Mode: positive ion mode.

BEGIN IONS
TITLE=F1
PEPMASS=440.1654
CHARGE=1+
91.053 6
119.049 12 C8H7O+
120.056 4
121.064 6 C8H9O+
123.044 19 C7H7O2+
126.058 5
130.048 7 C5H8NO3+
136.076 74 C8H10NO+
137.079 12
138.055 6 C7H8NO2+
145.100 4 C11H13+
147.022 4
147.044 18 C9H7O2+
165.055 100 C9H9O3+
166.058 8
167.070 4
182.081 42 C9H12NO3+
183.084 6
204.086 5 C8H14NO5+
241.083 6 C10H13N2O5+
257.107 5 C18H13N2+
259.091 11 C10H15N2O6+
END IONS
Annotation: C19H26N3O9+; most likely C19H25N3O9 as [M+H]+. No structure assigned. Likely class: Carboxylic acids and derivatives. Elutes at 31 s.
Possible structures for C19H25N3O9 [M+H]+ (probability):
- Glu-Glu-Tyr, NC(CCC(=O)O)C(=O)NC(CCC(=O)O)C(=O)NC(Cc1ccc(O)cc1)C(=O)O, p=0.30
- none of these, p=0.70

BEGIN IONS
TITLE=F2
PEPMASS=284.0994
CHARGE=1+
87.060 3
95.057 2
109.052 4
110.033 9 C4H4N3O+
110.071 8 C5H8N3+
113.076 2
116.068 2
122.074 2
123.082 4
128.048 6
135.001 2
135.029 19
137.030 2
151.060 4
152.057 100 C5H6N5O+
153.042 29 C7H7NO3+•
154.046 2
161.023 3
167.115 2
169.139 2
205.099 2
213.121 2
END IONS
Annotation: C10H14N5O5+; most likely C10H13N5O5 as [M+H]+. No structure assigned. Likely class: Purine nucleosides. Elutes at 35 s.
Possible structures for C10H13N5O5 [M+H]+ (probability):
- Guanosine, Nc1nc2c(ncn2C2OC(CO)C(O)C2O)c(=O)[nH]1, p=0.41
- none of these, p=0.59

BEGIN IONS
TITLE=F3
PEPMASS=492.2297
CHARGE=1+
86.094 15
102.054 38 C4H8NO2+
106.048 22
171.076 37 C7H11N2O3+
171.115 50
189.087 67 C7H13N2O4+
199.071 51 C8H11N2O4+
217.082 100 C8H13N2O5+
218.081 24 C12H12NO3+
228.095 47
235.093 27 C8H15N2O6+
240.134 19 C11H18N3O3+
256.092 37 C10H14N3O5+
258.145 22 C11H20N3O4+
274.100 29
286.109 19
304.118 16 C16H18NO5+
341.187 17
359.193 19
361.136 25
369.175 18
492.235 16
END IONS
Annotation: C19H34N5O10+; most likely C19H33N5O10 as [M+H]+. No structure assigned. Likely class: Polypeptides. Elutes at 40 s.

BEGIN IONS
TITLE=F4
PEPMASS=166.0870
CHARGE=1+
77.037 3
79.055 3 C6H7+ (*c1ccccc1)
91.053 9 C7H7+ benzyl/tropylium
93.069 4 C7H9+ (*Cc1ccccc1)
102.046 3
103.054 100 C8H7+ loss of CH5NO2
104.057 9
107.048 3
118.065 3
119.072 4
120.080 77 C8H10N+ phenylalanine immonium
121.084 12
END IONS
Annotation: Phenylalanine, C9H11NO2, [M+H]+, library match (level 2). SMILES NC(Cc1ccccc1)C(=O)O. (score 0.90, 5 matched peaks). Elutes at 41 s.

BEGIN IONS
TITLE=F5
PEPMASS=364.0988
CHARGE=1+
85.027 4
95.013 3
103.038 4
110.071 23 C5H8N3+
113.023 18 C5H5O3+
123.055 73 C6H7N2O+
124.058 6
126.030 45 C4H4N3O2+
127.037 6
131.036 5
141.018 3
144.040 39 C4H6N3O3+
149.065 3
170.056 6 C6H8N3O3+
171.060 3
188.067 100
189.069 5
190.122 4
217.116 3
229.155 9
235.119 10
330.194 6
END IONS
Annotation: C12H18N3O10+; most likely C12H17N3O10 as [M+H]+. No structure assigned. Likely class: Organooxygen compounds. Elutes at 41 s.
Possible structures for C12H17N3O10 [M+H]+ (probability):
- O=C(O)C1OC(OCCn2c([N+](=O)[O-])cnc2CO)C(O)C(O)C1O, p=0.48
- O=C(O)C1OC(OCc2ncc([N+](=O)[O-])n2CCO)C(O)C(O)C1O (in silico), p=0.08
- none of these, p=0.44

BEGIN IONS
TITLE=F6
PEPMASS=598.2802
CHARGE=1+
96.042 8
97.028 10 C5H5O2+
98.058 7
126.054 73 C6H8NO2+
127.041 9
132.104 17
138.055 69 C7H8NO2+
144.065 77 C6H10NO3+
167.035 8
168.067 32 C11H8N2+•
186.076 100 C8H12NO4+
187.082 9
187.144 23 C9H19N2O2+
188.153 9
204.087 85 C8H14NO5+
205.091 20
215.142 8 C15H19O+
233.150 75 C10H21N2O4+
234.153 9
274.092 13 C11H16NO7+
366.140 21 C14H24NO10+
436.228 8 C18H34N3O9+
END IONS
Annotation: C24H44N3O14+; most likely C24H43N3O14 as [M+H]+. No structure assigned. Likely class: Organooxygen compounds. Elutes at 53 s.
Possible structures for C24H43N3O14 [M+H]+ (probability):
- CCC(C)C(NC(=O)C(N)C(C)OC1OC(CO)C(O)C(OC2OC(CO)C(O)C(O)C2O)C1NC(C)=O)C(=O)O (in silico), p=0.08
- CC(=O)NC1C(OC(C)C(N)C(=O)NC(CC(C)C)C(=O)O)OC(CO)C(O)C1OC1OC(CO)C(O)C(O)C1O (in silico), p=0.04
- none of these, p=0.88

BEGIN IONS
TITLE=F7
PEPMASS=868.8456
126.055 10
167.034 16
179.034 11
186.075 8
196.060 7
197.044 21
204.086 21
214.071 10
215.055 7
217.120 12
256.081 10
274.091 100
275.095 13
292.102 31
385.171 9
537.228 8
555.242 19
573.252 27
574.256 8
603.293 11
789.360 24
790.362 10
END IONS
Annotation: No annotation. Elutes at 55 s.

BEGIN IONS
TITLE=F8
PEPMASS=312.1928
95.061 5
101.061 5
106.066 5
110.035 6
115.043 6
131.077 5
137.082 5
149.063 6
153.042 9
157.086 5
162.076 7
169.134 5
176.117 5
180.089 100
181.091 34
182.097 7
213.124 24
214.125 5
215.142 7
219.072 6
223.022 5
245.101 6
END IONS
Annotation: Not annotated. Elutes at 59 s.

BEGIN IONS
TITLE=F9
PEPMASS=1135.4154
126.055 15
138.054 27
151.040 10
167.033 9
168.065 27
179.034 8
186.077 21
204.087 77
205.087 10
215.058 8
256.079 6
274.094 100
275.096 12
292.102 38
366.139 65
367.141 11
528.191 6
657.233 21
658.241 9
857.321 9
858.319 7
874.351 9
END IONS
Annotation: Not annotated. Elutes at 60 s.

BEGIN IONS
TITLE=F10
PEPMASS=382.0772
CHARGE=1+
85.028 5 C4H5O2+
98.063 5
120.048 4
130.085 6
132.046 6
142.089 5
145.058 5
147.057 7
148.059 6 C5H10NO4+
160.041 8
162.076 18
173.130 5
178.050 77 C9H8NO3+
188.032 19 C10H6NO3+
192.051 5
206.003 5
206.045 100 C10H8NO4+
207.049 10
207.094 5
234.061 11 C8H12NO7+
242.061 5
252.072 31
END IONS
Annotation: C16H16NO10+; most likely C16H15NO10 as [M+H]+. No structure assigned. Elutes at 62 s.

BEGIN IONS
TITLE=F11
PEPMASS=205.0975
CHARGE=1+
90.046 4
91.054 12 C7H7+
115.054 29 C9H7+ loss of C2H6N2O2
117.058 28 C8H7N+•
118.065 100 C8H8N+ (*c1c[nH]c2ccccc12)
119.069 6
127.053 5 C10H7+ loss of CH6N2O2
130.066 28
131.070 9
132.041 5
132.081 33 C9H10N+ (*Cc1c[nH]c2ccccc12)
133.082 5
140.049 5
142.065 24 C10H8N+ loss of CH5NO2
143.073 63 C10H9N+•
144.081 29 C10H10N+ loss of CH3NO2
145.078 6
146.060 85 C9H8NO+ loss of C2H5NO
147.064 6
159.092 13 C10H11N2+ tryptophan immonium
170.061 23 C11H8NO+ loss of H2O + NH3
188.072 16
END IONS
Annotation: [M+H]+, C11H12N2O2, NC(Cc1c[nH]c2ccccc12)C(=O)O, Tryptophan [level 2]. Belongs to Organoheterocyclic compounds / Indoles and derivatives. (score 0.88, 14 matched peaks). Elutes at 67 s.

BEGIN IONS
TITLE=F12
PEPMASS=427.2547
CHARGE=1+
80.959 3
86.097 4 C5H12N+
98.060 15 C5H8NO+
126.054 12 C6H8NO2+
129.069 3
167.116 5
183.150 34 C10H19N2O+
184.150 3
195.114 7
199.111 15 C14H15O+
211.144 11 C11H19N2O2+
213.123 4 C10H17N2O3+
214.120 3
217.119 100 C9H17N2O4+
218.122 11
227.098 4 C5H15N4O6+
277.063 3
296.161 4
308.194 3
314.170 75 C14H24N3O5+
315.173 9
427.259 7
END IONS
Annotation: C20H35N4O6+; most likely C20H34N4O6 as [M+H]+. No structure assigned. Likely class: Polypeptides. Elutes at 95 s.
Possible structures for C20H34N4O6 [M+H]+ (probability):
- CC(C)CC(N)C(=O)N1CCCC1C(=O)N1CCCC1C(=O)NC(C(=O)O)C(C)O (in silico), p=0.12
- CCC(C)C(N)C(=O)N1CCCC1C(=O)N1CCCC1C(=O)NC(C(=O)O)C(C)O (in silico), p=0.08
- none of these, p=0.80

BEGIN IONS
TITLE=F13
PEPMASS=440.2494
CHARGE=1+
106.064 5 C7H8N+
116.071 13 C5H10NO2+
125.070 14 C6H9N2O+
126.055 6 C6H8NO2+
160.044 6
167.081 20 C8H11N2O2+
171.077 18 C7H11N2O3+
183.150 18 C10H19N2O+
184.108 24 C8H14N3O2+
195.077 15 C9H11N2O3+
196.061 39
211.145 18
212.103 100 C9H14N3O3+
213.088 29 C9H13N2O4+
213.119 16 C5H17N4O5+
214.093 6
230.113 20 C9H16N3O4+
308.157 7
310.139 8 C14H20N3O5+
325.183 10
327.167 28
440.247 5 C20H34N5O6+ (precursor)
END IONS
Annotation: C20H34N5O6+; most likely C20H33N5O6 as [M+H]+. No structure assigned. Elutes at 102 s.
Possible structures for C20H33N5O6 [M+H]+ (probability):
- CCC(C)C(N)C(=O)N1CCCC1C(=O)NC(CC(N)=O)C(=O)N1CCCC1C(=O)O (in silico), p=0.07
- CC(C)CC(N)C(=O)N1CCCC1C(=O)NC(CC(N)=O)C(=O)N1CCCC1C(=O)O (in silico), p=0.05
- none of these, p=0.88

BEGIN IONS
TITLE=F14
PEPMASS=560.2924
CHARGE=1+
98.060 7 C5H8NO+
110.069 5
116.073 5
130.046 5
136.081 5
147.092 6 C9H11N2+
185.091 5 C8H13N2O3+
185.129 5 C9H17N2O2+
186.068 4
199.109 9
200.028 4 C6H6N3O5+
203.104 46 C11H13N3O+•
204.103 5
217.077 5
217.118 100 C9H17N2O4+
218.123 7
231.098 49 C9H15N2O5+
330.198 8 C10H28N5O7+
332.144 6 C13H22N3O7+
333.086 5
344.177 6 C10H26N5O8+
398.212 4 C15H32N3O9+
END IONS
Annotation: C24H42N5O10+; most likely C24H41N5O10 as [M+H]+. No structure assigned. Likely class: Polypeptides. Elutes at 107 s.
Possible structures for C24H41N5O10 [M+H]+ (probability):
- CCC(C)C(NC(=O)C(CCC(=O)O)NC(=O)C(N)C(C)O)C(=O)N1CCCC1C(=O)NC(C(=O)O)C(C)O (in silico), p=0.12
- CC(C)CC(NC(=O)C(CCC(=O)O)NC(=O)C(N)C(C)O)C(=O)N1CCCC1C(=O)NC(C(=O)O)C(C)O (in silico), p=0.07
- none of these, p=0.81

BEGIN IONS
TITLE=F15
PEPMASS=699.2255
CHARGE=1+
106.065 100 C7H8N+
107.069 11
114.001 9 C4H4NOS+
146.059 5 C9H8NO+
160.043 62 C6H10NO2S+
161.045 7
164.053 12 C9H10NS+
174.055 59 C10H8NO2+
175.058 8
191.083 6
192.048 82 C10H10NOS+
193.053 9
211.072 12
218.029 6
259.089 5
289.103 6
305.096 9
333.091 13
334.092 4
350.116 58
351.118 8
352.117 4
END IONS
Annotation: Composition C32H39N6O8S2+; not identified further. Likely class: Lactams. Elutes at 110 s.

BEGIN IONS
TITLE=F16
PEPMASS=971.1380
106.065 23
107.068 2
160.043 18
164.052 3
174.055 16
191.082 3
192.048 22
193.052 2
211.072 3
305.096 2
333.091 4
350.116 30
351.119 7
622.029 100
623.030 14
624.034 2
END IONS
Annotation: No annotation. Elutes at 110 s.

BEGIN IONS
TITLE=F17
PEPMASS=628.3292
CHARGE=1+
127.087 7 C6H11N2O+
132.101 4
141.102 3
155.082 28 C7H11N2O2+
156.085 3
169.098 4 C8H13N2O2+
186.124 26
187.072 13
197.130 6
214.119 7
243.134 18
256.129 10
261.144 8
284.124 60
285.126 8
302.135 9
318.166 7
369.211 3
397.208 6
415.218 100 C18H31N4O7+
416.221 26
417.223 4
END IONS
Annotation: C27H46N7O10+; most likely C27H45N7O10 as [M+H]+. No structure assigned. Elutes at 112 s.
Possible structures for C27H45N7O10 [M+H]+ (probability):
- CCC(C)C(NC(=O)C(CCC(=O)O)NC(=O)CNC(=O)C1CCCN1C(=O)C(NC(=O)C(N)CC(N)=O)C(C)C)C(=O)O (in silico), p=0.08
- CC(C)CC(NC(=O)C(CCC(=O)O)NC(=O)CNC(=O)C1CCCN1C(=O)C(NC(=O)C(N)CC(N)=O)C(C)C)C(=O)O (in silico), p=0.03
- none of these, p=0.89

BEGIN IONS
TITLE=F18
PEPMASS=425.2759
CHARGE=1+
86.096 7 C5H12N+
106.063 4
116.070 16 C5H10NO2+
120.081 4
123.081 6
160.044 5
169.134 57 C9H17N2O+
170.136 7
183.149 44 C10H19N2O+
184.153 6
185.165 12 C10H21N2O+
189.122 5 C8H17N2O3+
197.129 38 C10H17N2O2+
211.144 57 C11H19N2O2+
212.148 9
213.158 5 C11H21N2O2+
215.139 100 C10H19N2O3+
216.144 8
254.156 4
310.213 12
312.188 7
425.272 4 C21H37N4O5+ (precursor)
END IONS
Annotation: C21H37N4O5+; most likely C21H36N4O5 as [M+H]+. No structure assigned. Elutes at 116 s.
Possible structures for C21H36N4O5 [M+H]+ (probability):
- CCC(C)C(N)C(=O)N1CCCC1C(=O)NC(C(=O)N1CCCC1C(=O)O)C(C)C (in silico), p=0.07
- CC(C)CC(N)C(=O)N1CCCC1C(=O)NC(C(=O)N1CCCC1C(=O)O)C(C)C (in silico), p=0.06
- none of these, p=0.87

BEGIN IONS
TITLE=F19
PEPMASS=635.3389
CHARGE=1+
86.096 6 C5H12N+
126.055 5 C6H8NO2+
160.044 4
167.122 5
169.095 5
183.150 9 C10H19N2O+
187.108 8 C8H15N2O3+
188.107 4 C12H14NO+
195.114 6
199.110 7
211.144 8 C11H19N2O2+
213.124 5
217.119 50
218.120 5
294.182 5
296.160 14 C14H22N3O4+
310.175 8 C15H24N3O4+
314.171 100
315.175 20
391.234 8
419.229 4 C21H31N4O5+
427.252 7
END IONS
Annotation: C30H47N6O9+; most likely C30H46N6O9 as [M+H]+. No structure assigned. Elutes at 117 s.
Possible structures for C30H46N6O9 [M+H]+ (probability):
- CC(C)CC(NC(=O)C1CCCN1C(=O)C1CCC(=O)N1)C(=O)N1CCCC1C(=O)N1CCCC1C(=O)NC(C(=O)O)C(C)O (in silico), p=0.13
- CCC(C)C(NC(=O)C1CCCN1C(=O)C1CCC(=O)N1)C(=O)N1CCCC1C(=O)N1CCCC1C(=O)NC(C(=O)O)C(C)O (in silico), p=0.03
- none of these, p=0.84

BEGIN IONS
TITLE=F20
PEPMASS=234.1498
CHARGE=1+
109.050 23
120.081 31 C8H10N+
122.060 66 C7H8NO+
133.053 59 C8H7NO+•
135.066 29 C8H9NO+•
146.063 22
147.068 45 C9H9NO+•
148.076 100 C9H10NO+ loss of C5H10O
150.092 48 C9H12NO+ loss of C5H8O
162.091 34 C10H12NO+ loss of C4H8O
163.098 35 C10H13NO+•
164.106 21 C10H14NO+ loss of C4H6O
172.074 44 C11H10NO+ loss of C3H10O
173.082 60 C11H11NO+•
176.071 26 C10H10NO2+ loss of C4H10
176.109 33
188.108 91
192.138 41 C12H18NO+ loss of C2H2O
201.116 31
204.102 32 C12H14NO2+ loss of C2H6
216.136 24
234.148 33 C14H20NO2+ (precursor)
END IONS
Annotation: Composition C14H20NO2+; not identified further. Elutes at 119 s.

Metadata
Organism or sample type: Mus musculus
Instrument: impact
Material: feces
Genotype: ApoE knockout
Project: ApoE-Knockout Mice Hypoxia Antibiotics
Repository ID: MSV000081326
